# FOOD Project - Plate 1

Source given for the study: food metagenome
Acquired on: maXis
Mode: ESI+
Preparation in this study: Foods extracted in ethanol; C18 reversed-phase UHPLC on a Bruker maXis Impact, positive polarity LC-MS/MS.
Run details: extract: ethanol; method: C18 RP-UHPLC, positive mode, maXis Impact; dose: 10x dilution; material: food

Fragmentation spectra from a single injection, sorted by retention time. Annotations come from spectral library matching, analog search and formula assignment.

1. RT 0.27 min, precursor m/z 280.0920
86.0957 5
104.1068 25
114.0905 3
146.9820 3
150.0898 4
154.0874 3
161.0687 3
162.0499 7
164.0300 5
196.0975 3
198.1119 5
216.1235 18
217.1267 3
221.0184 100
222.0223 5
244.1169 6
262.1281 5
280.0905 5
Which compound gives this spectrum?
[M+Na]+ of C8H20NO6P: Glycero-3-phosphocholine, C[N+](C)(C)CCOP(=O)([O-])OCC(O)CO. Likely class: Glycerophospholipids. Confidence 0.91.
Assigned peaks: 86.0957: C5H12N+ (C3H8NaO6P lost); 104.1068: C5H14NO+ choline; 221.0184: C5H11NaO6P+ (C3H9N lost); 280.0905: C8H20NNaO6P+ (precursor)
Ranked candidates for C8H20NO6P [M+Na]+: Glycero-3-phosphocholine, C[N+](C)(C)CCOP(=O)([O-])OCC(O)CO (0.91); not listed (0.09)

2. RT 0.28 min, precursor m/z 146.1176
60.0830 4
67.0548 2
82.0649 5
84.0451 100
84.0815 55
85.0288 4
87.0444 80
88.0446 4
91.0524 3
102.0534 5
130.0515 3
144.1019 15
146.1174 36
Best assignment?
Composition C7H16NO2+; not identified further. Confidence 0.99.
Assigned peaks: 82.0649: C5H8N+ (C2H8O2 lost); 84.0451: C4H6NO+ (C3H10O lost); 84.0815: C5H10N+ (C2H6O2 lost); 87.0444: C4H7O2+ (C3H9N lost); 146.1174: C7H16NO2+ (precursor)

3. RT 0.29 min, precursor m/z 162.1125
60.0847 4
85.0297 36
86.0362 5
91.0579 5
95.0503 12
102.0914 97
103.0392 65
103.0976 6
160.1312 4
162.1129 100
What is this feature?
Composition C7H16NO3+; not identified further. Confidence 1.00.
Assigned peaks: 102.0914: C5H12NO+ (C2H4O2 lost); 103.0392: C4H7O3+ (C3H9N lost); 162.1129: C7H16NO3+ (precursor)

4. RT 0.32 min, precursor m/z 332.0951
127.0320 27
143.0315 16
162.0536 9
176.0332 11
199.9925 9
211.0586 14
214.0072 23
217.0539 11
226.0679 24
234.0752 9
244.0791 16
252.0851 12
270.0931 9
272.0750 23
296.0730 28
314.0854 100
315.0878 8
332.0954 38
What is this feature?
Composition C11H19NNaO9+; not identified further. Likely class: Organooxygen compounds. Confidence 1.00.
Assigned peaks: 143.0315: C4H8NaO4+ (C7H11NO5 lost); 176.0332: C9H6NO3+ (C2H13NaO6 lost); 226.0679: C8H13NNaO5+ (C3H6O4 lost); 244.0791: C8H15NNaO6+ (C3H4O3 lost); 314.0854: C11H17NNaO8+ (H2O lost); 332.0954: C11H19NNaO9+ (precursor)

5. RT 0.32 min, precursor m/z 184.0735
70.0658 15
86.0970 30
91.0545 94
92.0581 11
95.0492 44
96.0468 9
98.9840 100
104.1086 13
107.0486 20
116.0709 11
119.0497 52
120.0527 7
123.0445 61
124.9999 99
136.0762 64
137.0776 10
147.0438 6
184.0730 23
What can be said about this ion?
Composition C5H15NO4P+; not identified further. Confidence 0.99.
Assigned peaks: 70.0658: C4H8N+ (CH7O4P lost); 86.0970: C5H12N+ (H3PO4 lost); 98.9840: H4O4P+ (C5H11N lost); 124.9999: C2H6O4P+ (C3H9N lost); 184.0730: C5H15NO4P+ (precursor)

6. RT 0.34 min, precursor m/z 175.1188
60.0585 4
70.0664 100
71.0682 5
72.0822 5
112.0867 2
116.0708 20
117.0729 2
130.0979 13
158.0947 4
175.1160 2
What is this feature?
Level 2: Arginine | C6H14N4O2 | [M+H]+ | N=C(N)NCCCC(N)C(=O)O A positional isomer or stereoisomer could give the same spectrum. Compound class: Carboxylic acids and derivatives.
Assigned peaks: 112.0867: C5H10N3+ (CH5NO2 lost); 116.0708: C5H10NO2+ (CH5N3 lost); 130.0979: C5H12N3O+ (CH3NO lost)

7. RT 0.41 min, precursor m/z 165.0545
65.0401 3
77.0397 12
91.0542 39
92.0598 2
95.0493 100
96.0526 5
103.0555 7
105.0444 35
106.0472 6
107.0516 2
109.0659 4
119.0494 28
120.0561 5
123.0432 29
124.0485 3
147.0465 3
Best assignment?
Composition C9H9O3+; not identified further. Confidence 1.00.
Assigned peaks: 91.0542: C7H7+ (C2H2O3 lost); 95.0493: C6H7O+ (C3H2O2 lost); 119.0494: C8H7O+ (CH2O2 lost); 123.0432: C7H7O2+ (C2H2O lost)

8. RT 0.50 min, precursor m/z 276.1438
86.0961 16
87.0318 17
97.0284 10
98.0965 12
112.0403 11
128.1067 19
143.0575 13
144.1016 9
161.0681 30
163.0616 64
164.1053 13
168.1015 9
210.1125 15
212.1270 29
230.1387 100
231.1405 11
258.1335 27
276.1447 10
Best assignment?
Composition C12H22NO6+; not identified further. Likely class: Carboxylic acids and derivatives. Confidence 1.00.
Assigned peaks: 86.0961: C5H12N+ (C7H10O6 lost); 97.0284: C5H5O2+ (C7H17NO4 lost); 98.0965: C6H12N+ (C6H10O6 lost); 128.1067: C7H14NO+ (C5H8O5 lost); 144.1016: C7H14NO2+ (C5H8O4 lost); 163.0616: C9H9NO2+•; 168.1015: C9H14NO2+ (C3H8O4 lost); 210.1125: C11H16NO3+ (CH6O3 lost); 212.1270: C11H18NO3+ (CH2O2 + H2O lost); 230.1387: C11H20NO4+ (CH2O2 lost); 258.1335: C12H20NO5+ (H2O lost); 276.1447: C12H22NO6+ (precursor)
Ranked candidates for C12H23NO7 [M+H-H2O]+: CC(C)CC(NCC(=O)C(O)C(O)C(O)CO)C(=O)O (0.18); CC(C)CC(NC(C=O)C(O)C(O)C(O)CO)C(=O)O (0.16); not listed (0.66)

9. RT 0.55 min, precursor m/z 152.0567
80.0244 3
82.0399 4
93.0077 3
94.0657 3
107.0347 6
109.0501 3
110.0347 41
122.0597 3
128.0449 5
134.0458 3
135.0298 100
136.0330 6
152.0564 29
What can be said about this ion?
Putatively guanine (C5H5N5O, [M+H]+): Nc1nc(=O)c2[nH]cnc2[nH]1. Class: Organoheterocyclic compounds > Imidazopyrimidines.
Assigned peaks: 109.0501: C4H5N4+ (HNCO lost); 110.0347: C4H4N3O+ (CH2N2 lost); 134.0458: C5H4N5+ (H2O lost); 135.0298: C5H3N4O+ (NH3 lost); 152.0564: C5H6N5O+ (precursor)

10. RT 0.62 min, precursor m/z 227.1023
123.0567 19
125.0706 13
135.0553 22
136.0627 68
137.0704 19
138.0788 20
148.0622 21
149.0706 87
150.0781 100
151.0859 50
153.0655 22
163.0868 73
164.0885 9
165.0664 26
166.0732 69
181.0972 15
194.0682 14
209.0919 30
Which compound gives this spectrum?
Composition C10H15N2O4+; not identified further. Confidence 1.00.
Assigned peaks: 125.0706: C6H9N2O+ (C4H6O3 lost); 135.0553: C7H7N2O+ (C3H8O3 lost); 136.0627: C7H8N2O+•; 137.0704: C7H9N2O+ (C3H6O3 lost); 138.0788: C7H10N2O+•; 148.0622: C8H8N2O+•; 149.0706: C8H9N2O+ (C2H6O3 lost); 150.0781: C8H10N2O+•; 151.0859: C8H11N2O+ (C2H4O3 lost); 153.0655: C7H9N2O2+ (C3H6O2 lost); 163.0868: C9H11N2O+ (CH2O2 + H2O lost); 165.0664: C8H9N2O2+ (C2H6O2 lost); 166.0732: C8H10N2O2+•; 181.0972: C9H13N2O2+ (CH2O2 lost); 194.0682: C9H10N2O3+•; 209.0919: C10H13N2O3+ (H2O lost)

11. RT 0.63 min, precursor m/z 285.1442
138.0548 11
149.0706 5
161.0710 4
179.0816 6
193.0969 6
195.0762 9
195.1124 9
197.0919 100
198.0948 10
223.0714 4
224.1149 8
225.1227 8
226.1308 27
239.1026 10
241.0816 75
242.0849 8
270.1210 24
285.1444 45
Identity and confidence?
C13H20N2O5, [M+H]+: Palythene or an isomer (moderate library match). CC=CNC1=C(OC)C(=NCC(=O)O)CC(O)(CO)C1 The isomer CCC=NC1=C(OC)C(=NCC(=O)O)CC(O)(CO)C1 fits about as well. Belongs to Organic acids and derivatives > Carboxylic acids and derivatives.
Assigned peaks: 138.0548: C7H8NO2+ (C6H13NO3 lost); 179.0816: C9H11N2O2+ (C4H10O3 lost); 195.1124: C10H15N2O2+ (C3H6O3 lost); 197.0919: C9H13N2O3+ (C4H8O2 lost); 226.1308: C11H18N2O3+•; 239.1026: C11H15N2O4+ (C2H6O lost); 241.0816: C10H13N2O5+ (C3H8 lost); 270.1210: C12H18N2O5+•; 285.1444: C13H21N2O5+ (precursor)

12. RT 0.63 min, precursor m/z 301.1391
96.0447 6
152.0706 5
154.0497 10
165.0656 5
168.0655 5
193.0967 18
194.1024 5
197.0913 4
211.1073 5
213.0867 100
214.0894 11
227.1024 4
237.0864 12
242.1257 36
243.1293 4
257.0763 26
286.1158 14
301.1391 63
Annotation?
Ion C13H21N2O6+, likely [M+H]+ of C13H20N2O6; structure open. Likely class: Carboxylic acids and derivatives. Confidence 0.95.
Assigned peaks: 96.0447: C5H6NO+; 152.0706: C8H10NO2+ (C5H11NO4 lost); 154.0497: C7H8NO3+ (C6H13NO3 lost); 165.0656: C8H9N2O2+ (C5H12O4 lost); 168.0655: C8H10NO3+ (C5H11NO3 lost); 193.0967: C10H13N2O2+ (C3H8O4 lost); 211.1073: C10H15N2O3+ (C3H6O3 lost); 213.0867: C9H13N2O4+ (C4H8O2 lost); 237.0864: C11H13N2O4+ (C2H8O2 lost); 242.1257: C11H18N2O4+•; 257.0763: C10H13N2O6+ (C3H8 lost); 286.1158: C12H18N2O6+•; 301.1391: C13H21N2O6+ (precursor)

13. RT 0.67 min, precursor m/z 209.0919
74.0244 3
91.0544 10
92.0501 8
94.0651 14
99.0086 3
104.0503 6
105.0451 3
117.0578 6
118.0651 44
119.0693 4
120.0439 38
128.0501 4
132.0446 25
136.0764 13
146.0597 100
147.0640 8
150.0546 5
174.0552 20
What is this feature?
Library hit: Kynurenine; C10H12N2O3; [M+H]+; Nc1ccccc1C(=O)CC(N)C(=O)O. Class: Organic oxygen compounds > Organooxygen compounds. Possibly an in-source product of 10.
Assigned peaks: 91.0544: C7H7+ (C3H6N2O3 lost); 92.0501: C6H6N+ (C4H7NO3 lost); 94.0651: C6H8N+ (C4H5NO3 lost); 104.0503: C7H6N+ (C3H7NO3 lost); 105.0451: C6H5N2+ (C4H8O3 lost); 118.0651: C8H8N+ (C2H5NO3 lost); 120.0439: C7H6NO+ (C3H7NO2 lost); 128.0501: C9H6N+ (CH7NO3 lost); 132.0446: C8H6NO+ (C2H7NO2 lost); 136.0764: C8H10NO+ (C2H3NO2 lost); 146.0597: C9H8NO+ (CH5NO2 lost); 174.0552: C10H8NO2+ (H2O + NH3 lost)

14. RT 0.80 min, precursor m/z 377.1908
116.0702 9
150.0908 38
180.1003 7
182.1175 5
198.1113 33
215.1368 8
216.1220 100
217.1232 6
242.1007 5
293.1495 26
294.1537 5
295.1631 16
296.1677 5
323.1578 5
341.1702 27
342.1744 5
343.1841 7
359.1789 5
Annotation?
Ion C16H29N2O8+, likely [M+H]+ of C16H28N2O8; structure open. Likely class: Carboxylic acids and derivatives. Confidence 0.97.
Assigned peaks: 116.0702: C5H10NO2+; 150.0908: C9H12NO+; 182.1175: C10H16NO2+ (C6H13NO6 lost); 198.1113: C10H16NO3+ (C6H13NO5 lost); 216.1220: C10H18NO4+ (C6H11NO4 lost); 293.1495: C15H21N2O4+ (CH8O4 lost); 341.1702: C16H25N2O6+ (2 H2O lost)
Ranked candidates for C16H28N2O8 [M+H]+: CC(C)C(NCC(=O)C(O)C(O)C(O)CO)C(=O)N1CCCC1C(=O)O (in silico) (0.14); not listed (0.86)

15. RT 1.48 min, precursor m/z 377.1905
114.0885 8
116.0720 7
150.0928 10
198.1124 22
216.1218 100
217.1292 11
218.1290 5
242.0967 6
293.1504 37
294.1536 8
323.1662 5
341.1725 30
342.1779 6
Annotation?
Ion C16H29N2O8+, likely [M+H]+ of C16H28N2O8; structure open. Likely class: Carboxylic acids and derivatives. Confidence 0.99.
Assigned peaks: 198.1124: C10H16NO3+ (C6H13NO5 lost); 216.1218: C10H18NO4+ (C6H11NO4 lost)
Ranked candidates for C16H28N2O8 [M+H]+: CC(C)C(NCC(=O)C(O)C(O)C(O)CO)C(=O)N1CCCC1C(=O)O (in silico) (0.14); not listed (0.86)

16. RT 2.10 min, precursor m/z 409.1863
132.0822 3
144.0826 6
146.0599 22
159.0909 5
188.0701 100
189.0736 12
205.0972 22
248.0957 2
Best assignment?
Composition C22H25N4O4+; not identified further. Likely class: Indoles and derivatives. Confidence 0.99.
Assigned peaks: 146.0599: C9H8NO+; 159.0909: C10H11N2+; 188.0701: C11H10NO2+; 205.0972: C11H13N2O2+
Ranked candidates for C11H12N2O2 [2M+H]+: Tryptophan, NC(Cc1c[nH]c2ccccc12)C(=O)O (0.30); not listed (0.70)

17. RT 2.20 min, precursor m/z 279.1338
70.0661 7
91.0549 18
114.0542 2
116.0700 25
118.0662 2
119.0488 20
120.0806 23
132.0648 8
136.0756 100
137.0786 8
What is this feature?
Formula C14H18N2O4, ion [M+H]+. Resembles tyrosyl-proline (NC(Cc1ccc(O)cc1)C(=O)N1CCCC1C(=O)O) but not peak for peak; possibly an isomer. Belongs to Organic acids and derivatives / Carboxylic acids and derivatives.
Assigned peaks: 91.0549: C7H7+ (C7H12N2O4 lost); 114.0542: C5H8NO2+ (C9H11NO2 lost); 116.0700: C5H10NO2+ (C9H9NO2 lost); 119.0488: C8H7O+ (C6H12N2O3 lost); 120.0806: C8H10N+ (C6H9NO4 lost); 132.0648: C5H10NO3+ (C9H9NO lost); 136.0756: C8H10NO+ (C6H9NO3 lost)

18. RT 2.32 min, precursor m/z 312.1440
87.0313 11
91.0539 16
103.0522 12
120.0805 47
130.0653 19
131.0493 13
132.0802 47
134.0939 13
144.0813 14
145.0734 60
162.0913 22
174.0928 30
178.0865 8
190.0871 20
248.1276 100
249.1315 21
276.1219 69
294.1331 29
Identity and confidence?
Ion C15H22NO6+, likely [M+H]+ of C15H21NO6; structure open. Confidence 0.97.
Assigned peaks: 91.0539: C7H7+; 120.0805: C8H10N+ (C7H12O6 lost); 130.0653: C9H8N+ (C6H14O6 lost); 131.0493: C9H7O+ (C6H15NO5 lost); 132.0802: C9H10N+ (C6H12O6 lost); 144.0813: C10H10N+ (C5H12O6 lost); 162.0913: C10H12NO+ (C5H10O5 lost); 178.0865: C10H12NO2+ (C5H10O4 lost); 248.1276: C14H18NO3+ (CH2O2 + H2O lost); 276.1219: C15H18NO4+ (2 H2O lost); 294.1331: C15H20NO5+ (H2O lost)
Ranked candidates for C15H21NO6 [M+H]+: CC1OC(O)(CNC(Cc2ccccc2)C(=O)O)C(O)C1O (in silico) (0.13); not listed (0.87)

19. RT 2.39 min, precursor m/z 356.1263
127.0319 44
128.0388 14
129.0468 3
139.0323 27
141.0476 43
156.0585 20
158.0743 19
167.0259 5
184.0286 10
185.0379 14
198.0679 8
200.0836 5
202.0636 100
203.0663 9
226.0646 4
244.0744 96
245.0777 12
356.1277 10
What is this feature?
No confident match or formula.

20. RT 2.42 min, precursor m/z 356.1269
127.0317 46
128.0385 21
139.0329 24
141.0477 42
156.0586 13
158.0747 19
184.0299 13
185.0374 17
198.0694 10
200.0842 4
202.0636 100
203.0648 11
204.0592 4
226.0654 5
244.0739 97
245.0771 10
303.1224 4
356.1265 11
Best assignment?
Not annotated.

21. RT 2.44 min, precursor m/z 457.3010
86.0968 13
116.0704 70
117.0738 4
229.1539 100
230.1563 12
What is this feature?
Composition C22H41N4O6+; not identified further. Likely class: Carboxylic acids and derivatives. Confidence 0.98.
Assigned peaks: 86.0968: C5H12N+; 116.0704: C5H10NO2+; 229.1539: C11H21N2O3+

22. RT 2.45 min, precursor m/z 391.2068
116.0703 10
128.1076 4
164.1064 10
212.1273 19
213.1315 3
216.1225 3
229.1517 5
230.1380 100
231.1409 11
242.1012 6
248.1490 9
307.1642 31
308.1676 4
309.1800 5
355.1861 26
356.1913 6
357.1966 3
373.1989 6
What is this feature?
Ion C17H31N2O8+, likely [M+H]+ of C17H30N2O8; structure open. Likely class: Carboxylic acids and derivatives. Confidence 0.94.
Assigned peaks: 116.0703: C5H10NO2+; 128.1076: C7H14NO+; 164.1064: C10H14NO+; 212.1273: C11H18NO3+ (C6H13NO5 lost); 230.1380: C11H20NO4+ (C6H11NO4 lost); 242.1012: C11H16NO5+ (C6H15NO3 lost); 248.1490: C11H22NO5+ (C6H9NO3 lost); 307.1642: C16H23N2O4+ (CH8O4 lost); 309.1800: C16H25N2O4+ (CH6O4 lost); 355.1861: C17H27N2O6+ (2 H2O lost)
Ranked candidates for C17H30N2O8 [M+H]+: CC(C)CC(NCC(=O)C(O)C(O)C(O)CO)C(=O)N1CCCC1C(=O)O (in silico) (0.17); CCC(C)C(NCC(=O)C(O)C(O)C(O)CO)C(=O)N1CCCC1C(=O)O (in silico) (0.03); not listed (0.80)

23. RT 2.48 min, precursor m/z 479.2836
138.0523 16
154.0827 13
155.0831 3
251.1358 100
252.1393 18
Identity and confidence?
Composition C22H40N4NaO6+; not identified further. Likely class: Carboxylic acids and derivatives. Confidence 0.97.
Assigned peaks: 138.0523: C5H9NNaO2+; 154.0827: C3H12N3O4+; 251.1358: C11H20N2NaO3+

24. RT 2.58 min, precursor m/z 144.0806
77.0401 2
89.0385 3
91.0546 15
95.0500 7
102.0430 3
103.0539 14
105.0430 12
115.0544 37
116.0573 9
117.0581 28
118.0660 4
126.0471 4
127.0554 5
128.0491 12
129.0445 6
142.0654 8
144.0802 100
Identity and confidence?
Composition C10H10N+; not identified further. Likely class: Indoles and derivatives. Confidence 1.00.
Assigned peaks: 89.0385: C7H5+ (C3H5N lost); 91.0546: C7H7+ (C3H3N lost); 103.0539: C8H7+ (C2H3N lost); 115.0544: C9H7+ (CH3N lost); 117.0581: C8H7N+•; 118.0660: C8H8N+ (C2H2 lost); 126.0471: C10H6+•; 128.0491: C9H6N+ (CH4 lost); 144.0802: C10H10N+ (precursor)

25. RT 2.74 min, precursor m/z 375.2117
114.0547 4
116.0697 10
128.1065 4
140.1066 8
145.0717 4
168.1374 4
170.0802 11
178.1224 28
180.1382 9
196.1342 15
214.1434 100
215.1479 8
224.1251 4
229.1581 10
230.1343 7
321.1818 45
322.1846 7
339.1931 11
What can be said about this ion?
Ion C17H31N2O7+, likely [M+H]+ of C17H30N2O7; structure open. Likely class: Carboxylic acids and derivatives. Confidence 0.94.
Assigned peaks: 116.0697: C5H10NO2+; 140.1066: C8H14NO+; 170.0802: C8H12NO3+; 178.1224: C11H16NO+ (C6H15NO6 lost); 180.1382: C11H18NO+ (C6H13NO6 lost); 214.1434: C11H20NO3+ (C6H11NO4 lost); 229.1581: C16H21O+ (CH10N2O6 lost)

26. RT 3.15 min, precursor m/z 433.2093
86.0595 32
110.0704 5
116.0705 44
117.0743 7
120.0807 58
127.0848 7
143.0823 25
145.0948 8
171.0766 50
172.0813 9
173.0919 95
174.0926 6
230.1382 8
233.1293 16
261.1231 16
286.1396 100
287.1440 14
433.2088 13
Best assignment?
Ion C21H29N4O6+, likely [M+H]+ of C21H28N4O6; structure open. Likely class: Carboxylic acids and derivatives. Confidence 0.98.
Assigned peaks: 86.0595: C4H8NO+; 110.0704: C5H8N3+; 116.0705: C5H10NO2+; 120.0807: C8H10N+; 143.0823: C6H11N2O2+; 171.0766: C7H11N2O3+; 173.0919: C7H13N2O3+; 230.1382: C11H20NO4+; 261.1231: C14H17N2O3+ (C7H12N2O3 lost); 286.1396: C12H20N3O5+ (C9H9NO lost); 433.2088: C21H29N4O6+ (precursor)
Ranked candidates for C21H28N4O6 [M+H]+: NC(Cc1ccccc1)C(=O)N1CC(O)CC1C(=O)NCC(=O)N1CCCC1C(=O)O (in silico) (0.22); not listed (0.78)

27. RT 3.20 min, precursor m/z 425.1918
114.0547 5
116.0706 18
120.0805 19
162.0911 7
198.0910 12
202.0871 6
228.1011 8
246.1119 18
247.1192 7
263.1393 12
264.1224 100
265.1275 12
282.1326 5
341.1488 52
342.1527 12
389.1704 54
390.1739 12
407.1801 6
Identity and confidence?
Ion C20H29N2O8+, likely [M+H]+ of C20H28N2O8; structure open. Likely class: Carboxylic acids and derivatives. Confidence 0.99.
Assigned peaks: 114.0547: C5H8NO2+; 116.0706: C5H10NO2+; 120.0805: C8H10N+; 162.0911: C10H12NO+; 198.0910: C13H12NO+; 228.1011: C14H14NO2+ (C6H15NO6 lost); 246.1119: C14H16NO3+ (C6H13NO5 lost); 263.1393: C14H19N2O3+ (C6H10O5 lost); 264.1224: C14H18NO4+ (C6H11NO4 lost); 282.1326: C14H20NO5+ (C6H9NO3 lost); 341.1488: C19H21N2O4+ (CH8O4 lost); 389.1704: C20H25N2O6+ (2 H2O lost); 407.1801: C20H27N2O7+ (H2O lost)
Ranked candidates for C20H28N2O8 [M+H]+: O=C(CNC(Cc1ccccc1)C(=O)N1CCCC1C(=O)O)C(O)C(O)C(O)CO (in silico) (0.19); O=C(O)C1CCCN1C(=O)C(Cc1ccccc1)NCC1(O)OC(CO)C(O)C1O (in silico) (0.04); not listed (0.77)

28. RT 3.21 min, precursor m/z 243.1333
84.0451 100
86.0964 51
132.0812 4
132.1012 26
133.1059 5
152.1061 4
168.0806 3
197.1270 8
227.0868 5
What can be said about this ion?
Composition C11H19N2O4+; not identified further. Likely class: Carboxylic acids and derivatives. Confidence 1.00.
Assigned peaks: 84.0451: C4H6NO+ (C7H13NO3 lost); 86.0964: C5H12N+ (C6H7NO4 lost); 132.1012: C6H14NO2+ (C5H5NO2 lost); 152.1061: C9H14NO+ (C2H5NO3 lost)

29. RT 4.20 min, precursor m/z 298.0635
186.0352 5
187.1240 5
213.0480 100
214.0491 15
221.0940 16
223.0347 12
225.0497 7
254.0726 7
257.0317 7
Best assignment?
Unknown.
